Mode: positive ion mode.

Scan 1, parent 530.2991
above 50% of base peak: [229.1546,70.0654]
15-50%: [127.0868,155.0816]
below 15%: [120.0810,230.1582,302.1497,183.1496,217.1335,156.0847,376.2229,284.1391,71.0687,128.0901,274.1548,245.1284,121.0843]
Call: Main product ions: 229.1546 C11H21N2O3+, 155.0816 C7H11N2O2+, 127.0868 C6H11N2O+, 70.0654 C4H8N+. Ion C27H40N5O6+, likely [M+H]+ of C27H39N5O6; structure open. Likely class: Polypeptides. RT 4.6 min.
Chance of each structure for C27H39N5O6 [M+H]+: 0.49 CCC(C)C(NC(=O)C1CCCN1C(=O)C(Cc1ccccc1)NC(=O)C1CCCN1C(=O)CN)C(=O)O | 0.21 CC(C)CC(NC(=O)C1CCCN1C(=O)C(Cc1ccccc1)NC(=O)C1CCCN1C(=O)CN)C(=O)O | 0.30 something else

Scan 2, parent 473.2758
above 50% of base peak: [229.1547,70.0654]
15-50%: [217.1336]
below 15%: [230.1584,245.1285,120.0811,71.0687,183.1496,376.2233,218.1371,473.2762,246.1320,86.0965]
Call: Assigned ions: 245.1285 C14H17N2O2+, 229.1547 C11H21N2O3+, 217.1336 C13H17N2O+, 120.0811 C8H10N+, 70.0654 C4H8N+. Ion formula C25H37N4O5+; adduct and structure open. RT 4.5 min.

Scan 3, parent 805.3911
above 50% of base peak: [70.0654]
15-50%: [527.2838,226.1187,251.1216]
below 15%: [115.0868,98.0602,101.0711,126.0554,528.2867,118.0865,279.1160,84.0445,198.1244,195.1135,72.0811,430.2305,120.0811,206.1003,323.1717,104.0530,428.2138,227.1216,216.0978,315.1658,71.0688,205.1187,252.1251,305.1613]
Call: Assigned ions: 226.1187 C10H16N3O3+, 70.0654 C4H8N+. Ion C37H57N8O10S+, likely [M+H]+ of C37H56N8O10S; structure open. RT 4.3 min.
Chance of each structure for C37H56N8O10S [M+H]+: 0.19 CSCCC(N)C(=O)NC(Cc1ccccc1)C(=O)N1CCCC1C(=O)N1CCCC1C(=O)NC(CCC(N)=O)C(=O)NC(CO)C(=O)NC(C(=O)O)C(C)C (in silico) | 0.81 something else

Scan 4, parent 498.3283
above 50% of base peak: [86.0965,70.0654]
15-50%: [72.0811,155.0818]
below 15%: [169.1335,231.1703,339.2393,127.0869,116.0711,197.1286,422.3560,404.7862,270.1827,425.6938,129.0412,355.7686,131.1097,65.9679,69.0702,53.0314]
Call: Fragment formulas: 231.1703 C11H23N2O3+, 169.1335 C9H17N2O+, 155.0818 C7H11N2O2+, 86.0965 C5H12N+, 72.0811 C4H10N+, 70.0654 C4H8N+. Ion C24H44N5O6+, likely [M+H]+ of C24H43N5O6; structure open. RT 4.4 min.

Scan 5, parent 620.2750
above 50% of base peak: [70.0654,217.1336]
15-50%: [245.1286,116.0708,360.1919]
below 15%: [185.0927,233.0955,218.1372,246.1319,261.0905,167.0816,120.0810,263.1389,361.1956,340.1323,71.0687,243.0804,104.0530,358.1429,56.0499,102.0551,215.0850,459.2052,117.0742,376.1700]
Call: Main product ions: 217.1336 C13H17N2O+, 70.0654 C4H8N+. Ion C29H42N5O8S+, likely [M+H]+ of C29H41N5O8S; structure open. RT 4.5 min.
Chance of each structure for C29H41N5O8S [M+H]+: 0.23 CSCCC(NC(=O)C(N)CCC(=O)O)C(=O)N1CCCC1C(=O)NC(Cc1ccccc1)C(=O)N1CCCC1C(=O)O (in silico) | 0.77 something else

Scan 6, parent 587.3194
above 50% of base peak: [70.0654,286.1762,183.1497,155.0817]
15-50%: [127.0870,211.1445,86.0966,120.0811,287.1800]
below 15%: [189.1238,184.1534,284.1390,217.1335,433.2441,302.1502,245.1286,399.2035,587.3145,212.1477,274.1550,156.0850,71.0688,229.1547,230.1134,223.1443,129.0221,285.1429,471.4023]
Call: Fragment formulas: 286.1762 C13H24N3O4+, 183.1497 C10H19N2O+, 70.0654 C4H8N+. Ion C29H43N6O7+, likely [M+H]+ of C29H42N6O7; structure open. RT 4.4 min.
Chance of each structure for C29H42N6O7 [M+H]+: 0.18 CC(C)CC(NC(=O)C1CCCN1C(=O)C(Cc1ccccc1)NC(=O)C1CCCN1C(=O)CN)C(=O)NCC(=O)O (in silico) | 0.82 something else

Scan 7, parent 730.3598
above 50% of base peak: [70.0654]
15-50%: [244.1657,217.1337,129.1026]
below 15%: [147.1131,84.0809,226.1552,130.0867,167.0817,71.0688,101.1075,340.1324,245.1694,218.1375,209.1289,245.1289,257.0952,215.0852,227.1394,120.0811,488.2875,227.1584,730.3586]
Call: Fragments: 244.1657 C11H22N3O3+, 70.0654 C4H8N+. Ion formula C35H52N7O8S+; adduct and structure open. Likely class: Carboxylic acids and derivatives. RT 4.3 min.

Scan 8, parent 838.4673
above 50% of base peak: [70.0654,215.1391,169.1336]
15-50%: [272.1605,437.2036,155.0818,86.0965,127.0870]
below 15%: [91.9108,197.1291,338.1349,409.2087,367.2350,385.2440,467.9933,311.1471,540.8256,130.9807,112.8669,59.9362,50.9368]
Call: Fragments: 215.1391 C10H19N2O3+, 169.1336 C9H17N2O+, 70.0654 C4H8N+. Ion C38H64N9O12+, likely [M+NH4]+ of C38H60N8O12; structure open. RT 4.8 min.
Chance of each structure for C38H60N8O12 [M+NH4]+: 0.21 CC(C)CC(NC(=O)C(NC(=O)C1CCCN1C(=O)C(CCC(=O)O)NC(=O)C1CCC(=O)N1)C(C)C)C(=O)NCC(=O)N1CCCC1C(=O)NC(C(=O)O)C(C)C (in silico) | 0.79 something else

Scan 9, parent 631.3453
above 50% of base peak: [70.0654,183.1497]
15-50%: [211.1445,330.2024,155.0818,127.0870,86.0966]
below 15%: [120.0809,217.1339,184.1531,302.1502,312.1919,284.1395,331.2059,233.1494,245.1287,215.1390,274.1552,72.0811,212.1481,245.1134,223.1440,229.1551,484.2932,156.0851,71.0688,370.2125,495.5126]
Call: Peaks explained: 330.2024 C15H28N3O5+, 211.1445 C11H19N2O2+, 183.1497 C10H19N2O+, 70.0654 C4H8N+. Ion formula C31H47N6O8+; adduct and structure open. Likely class: Polypeptides. RT 4.3 min.

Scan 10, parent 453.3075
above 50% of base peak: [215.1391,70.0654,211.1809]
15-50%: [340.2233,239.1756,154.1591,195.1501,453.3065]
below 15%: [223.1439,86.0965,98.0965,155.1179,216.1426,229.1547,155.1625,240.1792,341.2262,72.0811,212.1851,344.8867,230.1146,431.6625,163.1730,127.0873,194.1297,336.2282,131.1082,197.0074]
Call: Assigned ions: 215.1391 C10H19N2O3+, 70.0654 C4H8N+. Ion C23H41N4O5+, likely [M+H]+ of C23H40N4O5; structure open. RT 4.5 min.

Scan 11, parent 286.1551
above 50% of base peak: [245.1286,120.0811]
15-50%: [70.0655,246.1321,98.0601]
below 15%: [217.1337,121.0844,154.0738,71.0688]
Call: Fragment formulas: 245.1286 C14H17N2O2+, 120.0811 C8H10N+. Ion formula probably C16H20N3O2+. RT 4.3 min.

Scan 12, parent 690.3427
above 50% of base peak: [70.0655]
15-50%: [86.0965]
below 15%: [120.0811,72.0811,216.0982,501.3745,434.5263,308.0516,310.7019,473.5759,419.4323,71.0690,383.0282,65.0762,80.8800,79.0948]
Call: Ion C30H49N7NaO10+, likely [M+Na]+ of C30H49N7O10; structure open. This ion alone may not settle the call. RT 4.1 min.

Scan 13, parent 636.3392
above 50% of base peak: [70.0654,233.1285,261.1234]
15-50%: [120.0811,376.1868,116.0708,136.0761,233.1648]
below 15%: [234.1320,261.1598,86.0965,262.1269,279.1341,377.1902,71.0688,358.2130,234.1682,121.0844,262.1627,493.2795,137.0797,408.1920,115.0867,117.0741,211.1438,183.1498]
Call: Fragments: 261.1234 C14H17N2O3+, 233.1285 C13H17N2O2+, 70.0654 C4H8N+. Ion C34H46N5O7+, likely [M+H]+ of C34H45N5O7; structure open. RT 4.6 min.
Chance of each structure for C34H45N5O7 [M+H]+: 0.07 CCC(C)C(NC(=O)C(N)Cc1ccccc1)C(=O)N1CCCC1C(=O)NC(Cc1ccc(O)cc1)C(=O)N1CCCC1C(=O)O (in silico) | 0.03 CC(C)CC(NC(=O)C(N)Cc1ccccc1)C(=O)N1CCCC1C(=O)NC(Cc1ccc(O)cc1)C(=O)N1CCCC1C(=O)O (in silico) | 0.90 something else

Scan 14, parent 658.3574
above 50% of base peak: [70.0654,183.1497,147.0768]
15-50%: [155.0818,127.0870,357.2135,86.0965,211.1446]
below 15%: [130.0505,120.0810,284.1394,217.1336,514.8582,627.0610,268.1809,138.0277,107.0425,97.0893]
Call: Fragments: 183.1497 C10H19N2O+, 147.0768 C5H11N2O3+, 70.0654 C4H8N+. Ion C32H48N7O8+, likely [M+H]+ of C32H47N7O8; structure open. RT 4.2 min.

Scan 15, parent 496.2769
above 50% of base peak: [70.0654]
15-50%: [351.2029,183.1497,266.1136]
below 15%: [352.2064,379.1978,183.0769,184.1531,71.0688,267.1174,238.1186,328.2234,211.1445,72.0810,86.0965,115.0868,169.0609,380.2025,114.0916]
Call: Assigned ions: 351.2029 C17H27N4O4+, 266.1136 C12H16N3O4+, 183.1497 C10H19N2O+, 70.0654 C4H8N+. Ion C23H38N5O7+, likely [M+H]+ of C23H37N5O7; structure open. RT 4.1 min.
Chance of each structure for C23H37N5O7 [M+H]+: 0.08 CCC(C)C(NC(=O)C1CCCN1C(=O)CNC(=O)C1CCC(=O)N1)C(=O)NC(C(=O)O)C(C)C (in silico) | 0.06 CC(C)CC(NC(=O)C1CCCN1C(=O)CNC(=O)C1CCC(=O)N1)C(=O)NC(C(=O)O)C(C)C (in silico) | 0.86 something else

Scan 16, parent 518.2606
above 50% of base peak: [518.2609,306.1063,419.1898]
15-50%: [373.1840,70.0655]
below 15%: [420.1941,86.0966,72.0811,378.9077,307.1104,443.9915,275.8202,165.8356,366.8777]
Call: Assigned ions: 419.1898 C18H28N4NaO6+, 373.1840 C17H26N4NaO4+. Ion C23H37N5NaO7+, likely [M+Na]+ of C23H37N5O7; structure open. RT 4.2 min.
Chance of each structure for C23H37N5O7 [M+Na]+: 0.15 CCC(C)C(NC(=O)C1CCCN1C(=O)CNC(=O)C1CCC(=O)N1)C(=O)NC(C(=O)O)C(C)C (in silico) | 0.07 CC(C)CC(NC(=O)C1CCCN1C(=O)CNC(=O)C1CCC(=O)N1)C(=O)NC(C(=O)O)C(C)C (in silico) | 0.78 something else

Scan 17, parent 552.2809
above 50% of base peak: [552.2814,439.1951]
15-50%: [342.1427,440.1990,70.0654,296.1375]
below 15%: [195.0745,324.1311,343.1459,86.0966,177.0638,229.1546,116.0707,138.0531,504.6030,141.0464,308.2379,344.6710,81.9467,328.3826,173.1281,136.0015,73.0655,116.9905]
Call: Main product ions: 439.1951 C21H28N4NaO5+, 296.1375 C15H19N3NaO2+, 70.0654 C4H8N+. Ion C27H39N5NaO6+, likely [M+Na]+ of C27H39N5O6; structure open. RT 4.7 min.
Chance of each structure for C27H39N5O6 [M+Na]+: 0.07 CCC(C)C(NC(=O)C1CCCN1C(=O)C(Cc1ccccc1)NC(=O)CNC(=O)C1CCCN1)C(=O)O (in silico) | 0.04 CCC(C)C(NC(=O)C1CCCN1C(=O)C(Cc1ccccc1)NC(=O)C1CCCN1C(=O)CN)C(=O)O | 0.03 CC(C)CC(NC(=O)C1CCCN1C(=O)C(Cc1ccccc1)NC(=O)CNC(=O)C1CCCN1)C(=O)O (in silico) | 0.86 something else

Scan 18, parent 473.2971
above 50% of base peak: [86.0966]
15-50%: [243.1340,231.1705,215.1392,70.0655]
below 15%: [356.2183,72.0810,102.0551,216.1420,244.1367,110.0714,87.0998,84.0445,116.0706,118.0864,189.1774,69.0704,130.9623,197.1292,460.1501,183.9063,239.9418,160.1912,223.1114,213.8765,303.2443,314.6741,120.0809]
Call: Peaks explained: 243.1340 C11H19N2O4+, 231.1705 C11H23N2O3+, 86.0966 C5H12N+. Ion C22H41N4O7+, likely [M+H]+ of C22H40N4O7; structure open. RT 4.2 min.

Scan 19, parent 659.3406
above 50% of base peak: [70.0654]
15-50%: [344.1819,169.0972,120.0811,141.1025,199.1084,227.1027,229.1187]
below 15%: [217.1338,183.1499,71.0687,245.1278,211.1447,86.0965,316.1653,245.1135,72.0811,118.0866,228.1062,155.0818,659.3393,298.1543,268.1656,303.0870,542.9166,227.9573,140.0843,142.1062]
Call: Main product ions: 344.1819 C15H26N3O6+, 169.0972 C8H13N2O2+, 120.0811 C8H10N+, 70.0654 C4H8N+. Ion formula C32H47N6O9+; adduct and structure open. RT 4.4 min.

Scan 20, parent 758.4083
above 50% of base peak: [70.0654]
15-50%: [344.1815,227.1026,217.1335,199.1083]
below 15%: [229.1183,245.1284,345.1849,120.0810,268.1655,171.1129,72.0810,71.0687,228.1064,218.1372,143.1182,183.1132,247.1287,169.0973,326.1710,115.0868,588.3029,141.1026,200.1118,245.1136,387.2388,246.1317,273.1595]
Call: Main product ions: 344.1815 C15H26N3O6+, 70.0654 C4H8N+. Ion formula C37H56N7O10+; adduct and structure open. RT 4.6 min.

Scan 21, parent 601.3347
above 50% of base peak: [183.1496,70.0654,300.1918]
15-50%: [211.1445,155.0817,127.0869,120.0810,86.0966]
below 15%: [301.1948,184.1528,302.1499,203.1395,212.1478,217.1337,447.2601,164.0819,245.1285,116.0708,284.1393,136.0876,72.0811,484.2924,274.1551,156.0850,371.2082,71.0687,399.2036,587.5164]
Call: Fragment formulas: 300.1918 C14H26N3O4+, 211.1445 C11H19N2O2+, 183.1496 C10H19N2O+, 155.0817 C7H11N2O2+, 127.0869 C6H11N2O+, 70.0654 C4H8N+. Ion C30H45N6O7+, likely [M+H]+ of C30H44N6O7; structure open. Likely class: Polypeptides. RT 4.5 min.
Chance of each structure for C30H44N6O7 [M+H]+: 0.08 CC(C)CC(NC(=O)C1CCCN1C(=O)C(Cc1ccccc1)NC(=O)C1CCCN1C(=O)CN)C(=O)NC(C)C(=O)O (in silico) | 0.04 CCC(C)C(NC(=O)C1CCCN1C(=O)C(Cc1ccccc1)NC(=O)C1CCCN1C(=O)CN)C(=O)NC(C)C(=O)O (in silico) | 0.88 something else

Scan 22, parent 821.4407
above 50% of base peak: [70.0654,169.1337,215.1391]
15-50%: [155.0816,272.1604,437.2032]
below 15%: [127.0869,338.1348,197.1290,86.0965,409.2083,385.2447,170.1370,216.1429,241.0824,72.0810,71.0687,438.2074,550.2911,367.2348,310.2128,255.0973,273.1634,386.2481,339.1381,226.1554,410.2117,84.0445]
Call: Main product ions: 215.1391 C10H19N2O3+, 169.1337 C9H17N2O+, 70.0654 C4H8N+. Ion C38H61N8O12+, likely [M+H]+ of C38H60N8O12; structure open. RT 4.8 min.
Chance of each structure for C38H60N8O12 [M+H]+: 0.19 CC(C)CC(NC(=O)C(NC(=O)C1CCCN1C(=O)C(CCC(=O)O)NC(=O)C1CCC(=O)N1)C(C)C)C(=O)NCC(=O)N1CCCC1C(=O)NC(C(=O)O)C(C)C (in silico) | 0.81 something else

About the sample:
Organism or sample type: Staphylococcus aureus
Mass spectrometer: Q Exactive
Preparation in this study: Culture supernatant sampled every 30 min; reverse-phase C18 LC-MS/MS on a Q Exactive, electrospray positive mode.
Sample metadata: method: C18 reverse phase, positive ESI, Q Exactive; medium: cation-adjusted Mueller-Hinton broth; time: 190 min; material: culture supernatant; strain: USA300
Study: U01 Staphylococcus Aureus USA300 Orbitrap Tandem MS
